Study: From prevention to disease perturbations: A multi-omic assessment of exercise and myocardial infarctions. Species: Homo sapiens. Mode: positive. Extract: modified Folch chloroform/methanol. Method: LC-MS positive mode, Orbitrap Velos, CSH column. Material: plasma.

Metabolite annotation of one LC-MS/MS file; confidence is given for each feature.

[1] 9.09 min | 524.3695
524.371 28 precursor
506.360 14 C26H53NO6P+ (loss of H2O)
341.305 4
258.110 3
184.073 100 C5H15NO4P+
104.107 48 C5H14NO+
Annotation: LPC 18:0, C26H54NO7P, [M+H]+; lysophosphatidylcholine by its class-specific fragments.

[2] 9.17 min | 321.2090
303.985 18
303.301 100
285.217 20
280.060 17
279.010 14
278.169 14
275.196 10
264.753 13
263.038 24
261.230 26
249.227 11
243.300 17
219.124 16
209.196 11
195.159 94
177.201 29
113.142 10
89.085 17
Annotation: No confident match or formula.

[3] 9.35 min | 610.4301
482.375 10 C32H50O3+•
417.372 10 C28H49O2+
175.075 6 C11H11O2+
151.075 100 C9H11O2+
141.018 8 C6H5O4+
111.117 3
Annotation: Likely formula C34H56O8 ([M+NH4]+, ion C34H60NO8+).
Structure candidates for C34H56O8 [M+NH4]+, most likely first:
- Cc1c(OC2OC(C(=O)O)C(O)C(O)C2O)cc2c(c1C)OC(C)(CCCC(C)CCCC(C)CCCC(C)C)CC2 (in silico): 0.18
- Cc1cc(OC2OC(C(=O)O)C(O)C(O)C2O)c(C)c2c1OC(C)(CCCC(C)CCCC(C)CCCC(C)C)CC2 (in silico): 0.03
- something else: 0.79

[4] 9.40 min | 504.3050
485.397 3
461.263 100 C21H43NaO7P+ (loss of C2H5N)
443.252 12 C21H41NaO6P+ (loss of C2H7NO)
341.304 9 C21H41O3+
Annotation: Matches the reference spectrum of LPE 18:0: C23H48NO7P, ion [M+Na]+. Branching and the place of the chain on the backbone are not determined.

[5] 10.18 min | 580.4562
580.456 100 precursor
524.394 7 C30H54NO6+ (loss of C4H8)
523.387 2
321.206 6 C19H29O4+
304.284 5 C17H38NO3+
270.279 2
265.143 65 C15H21O4+
256.263 2
237.148 16 C14H21O3+
221.117 4 C13H17O3+
Annotation: Formula only (level 4): C34H58O6, [M+NH4]+.

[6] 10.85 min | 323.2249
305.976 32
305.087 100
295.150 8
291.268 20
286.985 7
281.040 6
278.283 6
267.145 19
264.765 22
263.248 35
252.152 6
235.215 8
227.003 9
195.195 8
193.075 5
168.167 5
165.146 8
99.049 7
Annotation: No confident match or formula.

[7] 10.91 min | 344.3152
344.316 100 precursor
326.306 2 C20H40NO2+ (loss of H2O)
284.295 10 C18H38NO+ (loss of C2H4O2)
134.081 14 C5H12NO3+
116.071 1 C5H10NO2+
Annotation: The ion is C20H42NO3+.

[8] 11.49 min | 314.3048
314.305 100 precursor
297.298 6
296.295 92 C19H38NO+ (loss of H2O)
104.071 4
Annotation: Likely formula C19H39NO2 ([M+H]+, ion C19H40NO2+).

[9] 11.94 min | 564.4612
564.462 100 precursor
547.457 1
546.453 4 C34H60NO4+ (loss of H2O)
382.259 2 C21H36NO5+
322.210 2
321.207 10 C19H29O4+
271.283 4
270.280 29 C17H36NO+
104.107 1
Annotation: Level 4: C34H61NO5 | [M+H]+.

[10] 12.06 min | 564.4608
564.462 100 precursor
546.453 3 C34H60NO4+ (loss of H2O)
321.206 6 C19H29O4+
271.283 1
270.279 22 C17H36NO+
Annotation: Formula only (level 4): C34H61NO5, [M+H]+.

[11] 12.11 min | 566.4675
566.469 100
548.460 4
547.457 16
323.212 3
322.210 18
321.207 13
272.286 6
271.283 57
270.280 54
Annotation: Not annotated.

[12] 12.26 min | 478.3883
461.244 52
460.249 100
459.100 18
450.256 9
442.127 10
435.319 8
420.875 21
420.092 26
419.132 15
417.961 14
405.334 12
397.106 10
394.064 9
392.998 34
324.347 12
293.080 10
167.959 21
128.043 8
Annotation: Not annotated.

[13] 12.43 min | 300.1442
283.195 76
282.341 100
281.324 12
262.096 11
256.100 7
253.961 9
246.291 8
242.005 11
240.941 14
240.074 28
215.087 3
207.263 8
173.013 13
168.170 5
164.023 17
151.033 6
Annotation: Unassigned.

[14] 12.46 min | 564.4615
564.463 100 precursor
547.458 1
546.454 4
382.259 2 C21H36NO5+
322.210 2
321.207 11 C19H29O4+
271.283 4
270.280 30 C17H36NO+
Annotation: Best formula C34H61NO5 as [M+H]+; not identified further.

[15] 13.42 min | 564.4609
564.462 100 precursor
546.452 2 C34H60NO4+ (loss of H2O)
508.399 47 C30H54NO5+ (loss of C4H8)
507.393 4
450.322 3 C26H44NO5+
270.279 44 C17H36NO+
265.144 4 C15H21O4+
221.117 2 C13H17O3+
Annotation: Formula C34H61NO5 ([M+H]+), rings plus double bonds: 5. No structure assigned.

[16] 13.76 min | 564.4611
564.462 100 precursor
546.453 3 C34H60NO4+ (loss of H2O)
509.402 2
508.400 7 C30H54NO5+ (loss of C4H8)
271.282 6
270.279 52 C17H36NO+
265.144 7 C15H21O4+
221.117 6 C13H17O3+
Annotation: Best formula C34H61NO5 as [M+H]+; not identified further.

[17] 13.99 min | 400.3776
400.378 100 precursor
298.310 20 C19H40NO+
270.279 1 C17H36NO+
157.122 1 C9H17O2+
129.091 27 C7H13O2+
Annotation: Tentative composition C24H50NO3+.

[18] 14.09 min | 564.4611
564.462 100 precursor
546.453 2 C34H60NO4+ (loss of H2O)
536.468 1
509.402 1
508.399 15 C30H54NO5+ (loss of C4H8)
507.392 3 C30H53NO5+•
450.322 2 C26H44NO5+
271.283 2
270.279 34 C17H36NO+
265.144 4 C15H21O4+
237.149 1
221.117 2 C13H17O3+
Annotation: Formula C34H61NO5 ([M+H]+), rings plus double bonds: 5. No structure assigned.

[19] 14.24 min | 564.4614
564.461 100 precursor
546.452 2 C34H60NO4+ (loss of H2O)
536.467 1 C33H62NO4+ (loss of CO)
508.399 12 C30H54NO5+ (loss of C4H8)
507.392 3
450.321 2 C26H44NO5+
270.279 28 C17H36NO+
265.144 4 C15H21O4+
237.149 1 C14H21O3+
221.117 1 C13H17O3+
Annotation: Ion C34H62NO5+; neutral C34H61NO5, RDBE 5; structure open.

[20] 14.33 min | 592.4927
592.494 100 precursor
575.487 1
574.483 3 C36H64NO4+ (loss of H2O)
322.210 1
321.206 7 C19H29O4+
299.314 4
298.310 25 C19H40NO+
104.107 3 C5H14NO+
Annotation: C36H66NO5+ fits the precursor and fragments; [M+H]+ of C36H65NO5. Structure not assigned.

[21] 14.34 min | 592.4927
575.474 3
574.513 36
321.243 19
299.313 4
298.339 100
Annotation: Not annotated.

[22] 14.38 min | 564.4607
564.461 100 precursor
546.452 2 C34H60NO4+ (loss of H2O)
508.399 7 C30H54NO5+ (loss of C4H8)
507.392 1
271.282 2
270.279 36 C17H36NO+
265.144 6 C15H21O4+
221.117 3 C13H17O3+
Annotation: Formula only (level 4): C34H61NO5, [M+H]+.

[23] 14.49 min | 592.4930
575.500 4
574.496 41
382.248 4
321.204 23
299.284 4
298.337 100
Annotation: No annotation.

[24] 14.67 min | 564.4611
564.461 100 precursor
546.452 2 C34H60NO4+ (loss of H2O)
536.467 1
508.399 11 C30H54NO5+ (loss of C4H8)
507.392 3
450.322 2 C26H44NO5+
338.196 1
270.279 28 C17H36NO+
265.143 4 C15H21O4+
237.149 1 C14H21O3+
221.117 1 C13H17O3+
Annotation: Ion C34H62NO5+; neutral C34H61NO5, RDBE 5; structure open.

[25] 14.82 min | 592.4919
592.493 100 precursor
575.487 1
574.483 3 C36H64NO4+ (loss of H2O)
382.259 1 C21H36NO5+
322.210 1
321.206 8 C19H29O4+
299.314 3
298.310 21 C19H40NO+
Annotation: C36H66NO5+ fits the precursor and fragments; [M+H]+ of C36H65NO5. Structure not assigned.

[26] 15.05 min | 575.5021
575.503 100 precursor
263.237 15 C18H31O+
245.227 5 C18H29+
239.237 12 C16H31O+
175.148 5 C13H19+
163.148 5 C12H19+
161.132 6 C12H17+
147.117 5 C11H15+
137.132 10 C10H17+
135.117 7 C10H15+
133.101 7 C10H13+
123.117 20 C9H15+
121.101 9 C9H13+
109.101 28 C8H13+
107.085 6 C8H11+
97.101 9 C7H13+
95.085 42 C7H11+
93.070 8 C7H9+
Annotation: The ion is C37H67O4+. Likely class: Glycerolipids.

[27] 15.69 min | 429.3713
429.373 37 precursor
401.342 5 C27H45O2+ (loss of C2H4)
303.232 4 C20H31O2+
289.216 4 C19H29O2+
275.200 4
270.279 4
247.169 4 C16H23O2+
233.154 7 C15H21O2+
219.138 11 C14H19O2+
205.122 15 C13H17O2+
201.127 4
191.107 12 C12H15O2+
185.154 4
177.091 11 C11H13O2+
175.112 6 C12H15O+
165.091 100 C10H13O2+
163.112 18 C11H15O+
149.096 7 C10H13O+
Annotation: The ion is C29H49O2+. Likely class: Prenol lipids.

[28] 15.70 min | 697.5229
697.526 3 precursor
639.456 13
638.453 47 C34H66NNaO6P+ (loss of C3H9N)
515.463 27
514.459 100
492.478 3
474.467 3
146.982 18 C2H5NaO4P+
Annotation: Lipid SM 32:1;O2 (C37H75N2O6P, [M+Na]+); chains and positions are not fixed.

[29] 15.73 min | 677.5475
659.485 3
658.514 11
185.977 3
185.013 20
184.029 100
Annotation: No confident match or formula.
